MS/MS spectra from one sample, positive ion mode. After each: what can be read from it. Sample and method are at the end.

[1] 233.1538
intense (above 30% of base peak):
173.0963 [C12H13O+ loss of C3H8O]	215.1432 [C15H19O+ loss of H2O]	233.1538 [C15H21O2+ precursor]
moderate (10-30%):
121.0650 [C8H9O+]	135.0805 [C9H11O+ loss of C6H10O]	159.0807 [C11H11O+ loss of C4H10O]	161.0963 [C11H13O+ loss of C4H8O]	175.1118 [C12H15O+ loss of C3H6O]	186.1038 [C13H14O+•]	187.1121 [C13H15O+ loss of C2H6O]
faint (below 10%):
135.0440	145.1014 [C11H13+ loss of C4H8O2]	147.0807 [C10H11O+ loss of C5H10O]	149.0962 [C10H13O+ loss of C5H8O]	155.0858	158.0731	159.1172	163.1116 [C11H15O+ loss of C4H6O]	177.0908 [C11H13O2+ loss of C4H8]	189.1271	200.1204	203.1433
Interpretation: Ion formula C15H21O2+; adduct and structure open. May be an in-source fragment. Elutes at 3.6 min.

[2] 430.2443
intense (above 30% of base peak):
173.0962 [C12H13O+]	215.1432 [C15H19O+]	233.1537 [C15H21O2+]
moderate (10-30%):
159.0806 [C11H11O+]	161.0962 [C11H13O+]	177.0911 [C11H13O2+]	187.1119 [C13H15O+]
faint (below 10%):
85.0290 [C4H5O2+]	121.0651 [C8H9O+]	135.0806 [C9H11O+]	145.1016	149.0960	163.1120	175.1119 [C12H15O+]	186.1041	189.1274 [C13H17O+]
Interpretation: Ion C21H36NO8+, likely [M+NH4]+ of C21H32O8; structure open. Elutes at 3.6 min.

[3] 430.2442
intense (above 30% of base peak):
173.0962 [C12H13O+]	215.1432 [C15H19O+]	233.1537 [C15H21O2+]
moderate (10-30%):
159.0805 [C11H11O+]	161.0960 [C11H13O+]	177.0913 [C11H13O2+]	187.1118 [C13H15O+]
faint (below 10%):
85.0290 [C4H5O2+]	121.0652 [C8H9O+]	135.0807	145.1014	149.0961	175.1120 [C12H15O+]	186.1038	189.1276 [C13H17O+]	308.2969
Interpretation: Ion C21H36NO8+, likely [M+NH4]+ of C21H32O8; structure open. Elutes at 4.0 min.

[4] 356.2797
intense (above 30% of base peak):
121.0651 [C8H9O+]	165.0911 [C10H13O2+]	227.1279 [C12H19O4+]
moderate (10-30%):
89.0603	93.0704 [C7H9+]	133.0861
faint (below 10%):
95.0496	139.0756 [C8H11O2+]	147.0806 [C10H11O+]	183.1016	209.1173
Interpretation: Ion formula C20H38NO4+; adduct and structure open. Elutes at 6.3 min.

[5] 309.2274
intense (above 30% of base peak):
117.0913 [C6H13O2+]
moderate (10-30%):
175.1330 [C9H19O3+]
faint (below 10%):
104.0298	140.9691	245.0701	251.1266
Interpretation: Ion C15H33O6+, likely [M+H]+ of C15H32O6; structure open. Likely class: Organooxygen compounds. Elutes at 3.7 min.
Structure candidates for C15H32O6 [M+H]+, most likely first: 29% PPG (5), CC(O)COC(C)COC(C)COC(C)COC(C)CO | 6% OCCCOCCCOCCCOCCCOCCCO | 4% CC(O)COCC(C)OC(C)COCC(C)OC(C)CO | 61% other

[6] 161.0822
intense (above 30% of base peak):
93.0453 [C5H5N2+ loss of C3H4N2]	120.0559 [C6H6N3+ loss of C2H3N]	161.0823 [C8H9N4+ precursor]
moderate (10-30%):
79.0298 [C4H3N2+ loss of C4H6N2]	92.0501 [C6H6N+ loss of C2H3N3]	95.0609 [C5H7N2+ loss of C3H2N2]	96.0449	119.0607 [C7H7N2+ loss of CH2N2]	121.0637 [C6H7N3+•]	134.0714 [C7H8N3+ loss of HCN]
faint (below 10%):
78.0345	80.0501	81.0452	94.0405	94.0531	105.0450 [C6H5N2+ loss of C2H4N2]	107.0607 [C6H7N2+ loss of C2H2N2]	108.0560 [C5H6N3+ loss of C3H3N]	110.0604	111.0557	136.0507	144.0558
Interpretation: Ion formula C8H9N4+; adduct and structure open. Elutes at 0.2 min.

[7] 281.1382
intense (above 30% of base peak):
107.0859 [C8H11+]	135.0806 [C9H11O+]
moderate (10-30%):
83.0498 [C5H7O+]
faint (below 10%):
81.0341 [C5H5O+]	82.9458	85.0289 [C4H5O2+]	87.0446	91.0395 [C3H7O3+]	91.0550 [C7H7+]	99.0448	111.0443 [C6H7O2+]	119.0858 [C9H11+]	129.0548 [C6H9O3+]	147.0653 [C6H11O4+]	186.0829
Interpretation: Ion formula C15H21O5+; adduct and structure open. Elutes at 5.3 min.
Structure candidates for C15H22O6 [M+H-H2O]+, most likely first: 9% Cc1ccc(C2OC(CO)C(O)C(C(O)CO)O2)cc1C | 5% Cc1ccc(C2OCC(O)C(C(O)C(O)CO)O2)c(C)c1 | 86% other

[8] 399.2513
intense (above 30% of base peak):
199.0731 [C6H16O5P+]	299.1618 [C12H28O6P+ (piece *OP(=O)(OCCOCCCC)OCCOCCCC)]
moderate (10-30%):
83.0862 [C6H11+]	98.9847 [H4O4P+]	101.0966 [C6H13O+ (piece *CCOCCCC)]	143.0105 [C2H8O5P+]
faint (below 10%):
77.8988	125.0003 [C2H6O4P+]	243.0995 [C8H20O6P+]	308.1971	308.2338	399.2521 [C18H40O7P+ precursor]
Interpretation: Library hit: Tri(butoxyethyl)phosphate; C18H39O7P; [M+H]+; CCCCOCCOP(=O)(OCCOCCCC)OCCOCCCC. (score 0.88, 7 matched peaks). Elutes at 6.4 min.

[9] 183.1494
intense (above 30% of base peak):
100.0762 [C5H10NO+ loss of C5H9N]	156.1384 [C9H18NO+ loss of HCN]
moderate (10-30%):
183.1494 [C10H19N2O+ precursor]
faint (below 10%):
83.0498 [C5H7O+]	85.0653 [C5H9O+ loss of C5H10N2]	113.9640
Interpretation: Ion formula C10H19N2O+; adduct and structure open. Elutes at 4.0 min.

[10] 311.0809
intense (above 30% of base peak):
108.0448 [C6H6NO+]	156.0114 [C6H6NO2S+ (piece *S(=O)(=O)c1ccc(N)cc1)]	156.0768 [C6H10N3O2+ (piece *Nc1cc(OC)nc(OC)n1)]	311.0808 [C12H15N4O4S+ precursor]
moderate (10-30%):
92.0500 [C6H6N+ (piece *c1ccc(N)cc1)]	218.0230 [C6H8N3O4S+ (piece *S(=O)(=O)Nc1cc(OC)nc(OC)n1)]	245.1033 [C12H13N4O2+ loss of H2O2S]
faint (below 10%):
110.0603 [C6H8NO+]	127.0504 [C5H7N2O2+]	154.0612 [C6H8N3O2+ (piece *Nc1cc(OC)nc(OC)n1)]	155.0691	173.0583	230.0796
Interpretation: [M+H]+, C12H14N4O4S, COc1cc(NS(=O)(=O)c2ccc(N)cc2)nc(OC)n1, Sulfadimethoxine [level 2]. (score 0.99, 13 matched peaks). Elutes at 4.0 min.

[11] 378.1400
intense (above 30% of base peak):
140.0469 [C7H8O3+•]	155.0704 [C8H11O3+]	199.0603 [C9H11O5+]
moderate (10-30%):
85.0290 [C4H5O2+]	95.0498 [C6H7O+]	123.0444 [C7H7O2+]	181.0501 [C9H9O4+]
faint (below 10%):
97.0289	145.0495	180.0868 [C6H14NO5+]
Interpretation: Glucosyringic acid, COc1cc(C(=O)O)cc(OC)c1OC1OC(CO)C(O)C(O)C1O or a close isomer (C15H20O10, [M+NH4]+). Likely class: Tannins. Elutes at 2.4 min.
Structure candidates for C15H20O10 [M+NH4]+, most likely first: 40% Glucosyringic acid, COc1cc(C(=O)O)cc(OC)c1OC1OC(CO)C(O)C(O)C1O | 12% Benzoic acid + 1O, 2MeO, O-Hex, COc1cc(C(=O)OC2OC(CO)C(O)C(O)C2O)cc(OC)c1O | 48% other

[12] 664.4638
intense (above 30% of base peak):
89.0603 [C4H9O2+]	133.0861 [C6H13O3+]	233.1901	277.2162 [C18H29O2+]
moderate (10-30%):
87.0447 [C4H7O2+]	121.0650 [C8H9O+]	147.0805 [C10H11O+]	165.0910 [C10H13O2+]	177.1126 [C8H17O4+]
faint (below 10%):
93.0703 [C7H9+]	131.0705 [C6H11O3+]	149.0962 [C10H13O+]	163.1117 [C11H15O+]	175.0968 [C8H15O4+]	191.1068 [C12H15O2+]	209.1171	211.1332 [C12H19O3+]	221.1390 [C10H21O5+]	259.2060	321.2423 [C20H33O3+]	647.4380 [C34H63O11+ loss of NH3]	664.4656 [C34H66NO11+ precursor]
Interpretation: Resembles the [M+NH4]+ spectrum of Nonoxynol-9 (CCCCCCCCCc1ccc(OCCOCCOCCOCCOCCOCCOCCOCCOCCO)cc1, m/z 634.4525); the precursor differs by +CH2O. (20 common, 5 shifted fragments) Formula C34H62O11, [M+NH4]+. The scaffold is a hypothesis. Elutes at 6.1 min.

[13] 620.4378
intense (above 30% of base peak):
89.0603 [C4H9O2+]	121.0651 [C8H9O+]	133.0861 [C6H13O3+]	233.1901 [C16H25O+]	277.2162 [C18H29O2+]
moderate (10-30%):
87.0447 [C4H7O2+]	147.0805 [C10H11O+]	165.0910 [C10H13O2+]	177.1124 [C8H17O4+]	603.4097
faint (below 10%):
93.0704 [C7H9+]	131.0704 [C6H11O3+]	149.0962 [C10H13O+]	163.1121 [C11H15O+]	175.0965 [C8H15O4+]	191.1065 [C12H15O2+]	209.1175 [C12H17O3+]	221.1383 [C10H21O5+]	259.2060 [C18H27O+]	321.2427 [C20H33O3+]	491.2853 [C24H43O10+]	620.4362 [C32H62NO10+ precursor]
Interpretation: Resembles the [M+NH4]+ spectrum of Nonoxynol-9 (CCCCCCCCCc1ccc(OCCOCCOCCOCCOCCOCCOCCOCCOCCO)cc1, m/z 634.4525); the precursor differs by -CH2. (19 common, 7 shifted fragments) Formula C32H58O10, [M+NH4]+. Suggests one CH2 fewer (demethylated form or lower homolog). Treat the relationship as a lead only. Elutes at 6.2 min.

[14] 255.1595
intense (above 30% of base peak):
195.1381 [C12H19O2+ loss of C2H4O2]
moderate (10-30%):
109.1016 [C8H13+]	139.0754 [C8H11O2+]	149.1326 [C11H17+]	151.1482 [C11H19+]	167.1433 [C11H19O+ loss of C3H4O3]
faint (below 10%):
83.0863	95.0860 [C7H11+]	107.0859	111.0809	125.0960	135.0805 [C9H11O+]	135.1171	137.0962 [C9H13O+]	153.0912	175.1480	191.1433	193.1591	255.1596 [C14H23O4+ precursor]
Interpretation: Ion formula C14H23O4+; adduct and structure open. Elutes at 4.8 min.

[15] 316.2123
intense (above 30% of base peak):
102.0919 [C5H12NO+]	316.2119 [C16H30NO5+ precursor]
moderate (10-30%):
123.1171 [C9H15+]
faint (below 10%):
81.0706 [C6H9+]	84.0814 [C5H10N+]	115.0392	128.1071
Interpretation: Ion C16H30NO5+, likely [M+H]+ of C16H29NO5; structure open. Likely class: Fatty Acyls. Elutes at 2.6 min.
Structure candidates for C16H29NO5 [M+H]+, most likely first: 11% COC(=O)CCC(=O)OCCN1C(C)(C)CC(O)CC1(C)C | 3% CC1(C)CC(OC(=O)CCCC(=O)O)CC(C)(C)N1CCO (in silico) | 3% COC(=O)CCC(=O)OC1CC(C)(C)N(CCO)C(C)(C)C1 (in silico) | 83% other

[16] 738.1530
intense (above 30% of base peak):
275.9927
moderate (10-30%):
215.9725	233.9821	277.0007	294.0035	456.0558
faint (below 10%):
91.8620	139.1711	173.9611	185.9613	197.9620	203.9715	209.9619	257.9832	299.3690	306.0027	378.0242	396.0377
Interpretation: Unknown. Elutes at 0.6 min.

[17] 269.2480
intense (above 30% of base peak):
95.0860 [C7H11+]	109.1016 [C8H13+]	123.1171 [C9H15+]	137.1325 [C10H17+]
moderate (10-30%):
81.0706 [C6H9+]	83.0863 [C6H11+]	97.1019 [C7H13+]	107.0856 [C8H11+]	111.1172 [C8H15+]	121.1015 [C9H13+]	127.1123 [C8H15O+]	135.1168 [C10H15+]	149.1329	151.1485 [C11H19+]	163.1483	177.1642	191.1794 [C14H23+ loss of C3H10O2]	193.1957 [C14H25+ loss of C3H8O2]	233.2271 [C17H29+ loss of 2 H2O]
faint (below 10%):
77.0452	85.0655 [C5H9O+]	269.2480 [C17H33O2+ precursor]
Interpretation: Ion C17H33O2+, likely [M+H]+ of C17H32O2; structure open. Elutes at 6.6 min.

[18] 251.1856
intense (above 30% of base peak):
117.0913 [C6H13O2+]
moderate (10-30%):
175.1333 [C9H19O3+ loss of C3H8O2]	251.1850 [C12H27O5+ precursor]
faint (below 10%):
77.0897	77.0938	81.0701	135.1017 [C6H15O3+]	198.7958	215.1937
Interpretation: Ion C12H27O5+, likely [M+H]+ of C12H26O5; structure open. Likely class: Organooxygen compounds. Elutes at 3.4 min.
Structure candidates for C12H26O5 [M+H]+, most likely first: 29% CC(O)COCC(C)OC(C)COCC(C)O | 18% Tetrapropylene glycol, CC(O)COC(C)COC(C)COC(C)CO | 17% CC(O)COC(C)COCC(C)OCC(C)O | 9% 1-[2-[2-(2-hydroxypropoxy)propoxy]propoxy]propan-2-ol, CC(O)COCC(C)OCC(C)OCC(C)O | 9% 3-[3-[3-(3-hydroxypropoxy)propoxy]propoxy]propan-1-ol, OCCCOCCCOCCCOCCCO | 18% other

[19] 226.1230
intense (above 30% of base peak):
91.0548 [C7H7+]
moderate (10-30%):
114.9566	117.9800	161.9696	226.1228 [C15H16NO+ precursor]
faint (below 10%):
98.9619	115.9645	116.9721	132.9668	139.9882	140.9954	143.9590	148.0758 [C9H10NO+ loss of C6H6]	181.1012 [C14H13+ loss of CH3NO]
Interpretation: Ion formula C15H16NO+; adduct and structure open. Elutes at 5.0 min.

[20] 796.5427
intense (above 30% of base peak):
87.0447 [C4H7O2+]	89.0603 [C4H9O2+]	133.0862 [C6H13O3+]	233.1897	277.2166 [C18H29O2+]
moderate (10-30%):
121.0651 [C8H9O+]	131.0707 [C6H11O3+]	147.0807 [C10H11O+]	177.1131 [C8H17O4+]
faint (below 10%):
93.0711 [C7H9+]	97.8858	113.9004	149.0964 [C10H13O+]	165.0912 [C10H13O2+]	175.0970 [C8H15O4+]	191.1062	221.1414	259.2060 [C18H27O+]	308.1063	308.1540	321.2423 [C20H33O3+]	659.0148
Interpretation: Ion C40H78NO14+, likely [M+NH4]+ of C40H74O14; structure open. Elutes at 6.0 min.
Structure candidates for C40H74O14 [M+NH4]+, most likely first: 48% Triton X-100.13, CC(C)(C)CC(C)(C)c1ccc(OCCOCCOCCOCCOCCOCCOCCOCCOCCOCCOCCOCCOCCO)cc1 | 15% CCCCCCCCc1ccc(OCCOCCOCCOCCOCCOCCOCCOCCOCCOCCOCCOCCOCCO)cc1 | 37% other

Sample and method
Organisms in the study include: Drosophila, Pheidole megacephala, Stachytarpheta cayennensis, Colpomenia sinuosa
Acquired on: Q Exactive
Method: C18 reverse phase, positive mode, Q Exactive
Latitude and longitude as deposited: 21.64 N, 158.06 W
Extract: methanol-water (7:3)
Data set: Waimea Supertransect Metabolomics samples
